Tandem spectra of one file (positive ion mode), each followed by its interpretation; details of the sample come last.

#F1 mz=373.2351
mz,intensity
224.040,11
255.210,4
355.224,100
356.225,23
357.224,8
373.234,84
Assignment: The ion is C21H34NaO4+. RT 7.6 min.
Peak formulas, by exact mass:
373.234 = C21H34NaO4+ (precursor)
355.224 = C21H32NaO3+ (H2O lost)
Chance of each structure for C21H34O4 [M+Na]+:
9% 5-trans U-46619, CCCCCC(O)C=CC1C2CC(CO2)C1CC=CCCCC(=O)O
6% Carboprostacyclin, CCCCCC(O)C=CC1C(O)CC2CC(=CCCCC(=O)O)CC21
3% Isocarbacyclin, CCCCCC(O)C=CC1C(O)CC2C=C(CCCCC(=O)O)CC21
82% other

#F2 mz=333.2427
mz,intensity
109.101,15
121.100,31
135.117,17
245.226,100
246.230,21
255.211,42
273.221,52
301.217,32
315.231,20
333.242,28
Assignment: The ion is C21H33O3+. RT 7.6 min.
Peak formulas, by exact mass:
333.242 = C21H33O3+ (precursor)
315.231 = C21H31O2+ (H2O lost)
301.217 = C20H29O2+ (CH4O lost)
273.221 = C19H29O+ (C2H4O2 lost)
255.211 = C19H27+ (C2H6O3 lost)
245.226 = C18H29+ (C3H4O3 lost)
135.117 = C10H15+
121.100 = C9H13+
109.101 = C8H13+
Chance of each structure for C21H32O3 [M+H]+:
8% Isosteviol, methyl ester, COC(=O)C1(C)CCCC2(C)C3CCC4(C)CC3(CCC12)CC4=O
6% C=CC1(C)CCC2(CCC3C(C)(C(=O)OC)CCCC3(C)C2=O)C1
3% C=C1C2CCC3(CCC4C(C)(C(=O)OC)CCCC4(C)C3C2)C1O
3% C=CC1(C)CC23CCC4C(C)(C(=O)OC)CCCC4(C)C2CC1O3
80% other

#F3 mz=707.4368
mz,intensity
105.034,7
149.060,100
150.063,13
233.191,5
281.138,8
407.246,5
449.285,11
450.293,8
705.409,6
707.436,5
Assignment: The ion is C39H63O11+. Another ion of the same compound would help confirm this. RT 7.9 min.
Peak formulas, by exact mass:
707.436 = C39H63O11+ (precursor)
281.138 = C15H21O5+
233.191 = C16H25O+
149.060 = C9H9O2+
105.034 = C7H5O+

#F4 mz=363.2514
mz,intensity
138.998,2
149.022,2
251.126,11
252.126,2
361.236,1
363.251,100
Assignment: C20H36NaO4+; most likely C20H36O4 as [M+Na]+. No structure assigned. RT 9.3 min.
Peak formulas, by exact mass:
363.251 = C20H36NaO4+ (precursor)
251.126 = C12H20NaO4+
Chance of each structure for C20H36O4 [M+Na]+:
30% Bis(2-ethylhexyl), CCCCC(CC)COC(=O)C=CC(=O)OCC(CC)CCCC
23% 2-Butenedioic acid (2Z)-, dioctyl ester, CCCCCCCCOC(=O)C=CC(=O)OCCCCCCCC
13% bis(6-methylheptyl) (Z)-but-2-enedioate, CC(C)CCCCCOC(=O)C=CC(=O)OCCCCCC(C)C
7% bis(2,4,4-trimethylpentyl) (E)-but-2-enedioate, CC(COC(=O)C=CC(=O)OCC(C)CC(C)(C)C)CC(C)(C)C
4% bis(2-propylpentyl) (Z)-but-2-enedioate, CCCC(CCC)COC(=O)C=CC(=O)OCC(CCC)CCC
23% other

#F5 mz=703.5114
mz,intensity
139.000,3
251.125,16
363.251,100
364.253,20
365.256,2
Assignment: C40H72NaO8+; most likely C20H36O4 as [2M+Na]+. No structure assigned. Class: Fatty Acyls. Another ion of the same compound would help confirm this. RT 9.3 min.
Peak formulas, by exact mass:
251.125 = C12H20NaO4+

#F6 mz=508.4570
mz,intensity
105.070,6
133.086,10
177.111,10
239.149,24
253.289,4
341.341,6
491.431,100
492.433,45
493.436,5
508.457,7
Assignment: C28H62NO6+; most likely C28H58O6 as [M+NH4]+. No structure assigned. RT 10.3 min.
Peak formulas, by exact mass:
508.457 = C28H62NO6+ (precursor)
491.431 = C28H59O6+ (NH3 lost)
253.289 = C18H37+
239.149 = C10H23O6+
105.070 = C8H9+
Chance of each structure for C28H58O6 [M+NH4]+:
44% 2-[2-[2-[2-(2-octadecoxyethoxy)ethoxy]ethoxy]ethoxy]ethanol, CCCCCCCCCCCCCCCCCCOCCOCCOCCOCCOCCO
56% other

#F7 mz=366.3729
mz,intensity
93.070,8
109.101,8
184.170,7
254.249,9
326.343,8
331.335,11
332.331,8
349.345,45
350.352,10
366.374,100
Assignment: C24H48NO+; most likely C24H47NO as [M+H]+. No structure assigned. RT 11.0 min.
Peak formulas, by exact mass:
366.374 = C24H48NO+ (precursor)
349.345 = C24H45O+ (NH3 lost)
332.331 = C23H42N+ (CH6O lost)
331.335 = C24H43+ (H2O + NH3 lost)
326.343 = C21H44NO+ (C3H4 lost)
184.170 = C11H22NO+
109.101 = C8H13+
93.070 = C7H9+

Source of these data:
Source: Cyanobacteria
Acquired on: maXis
Data set: Cyanobacteria Plate 32 33 34
Tags: cyanobacterial extracts
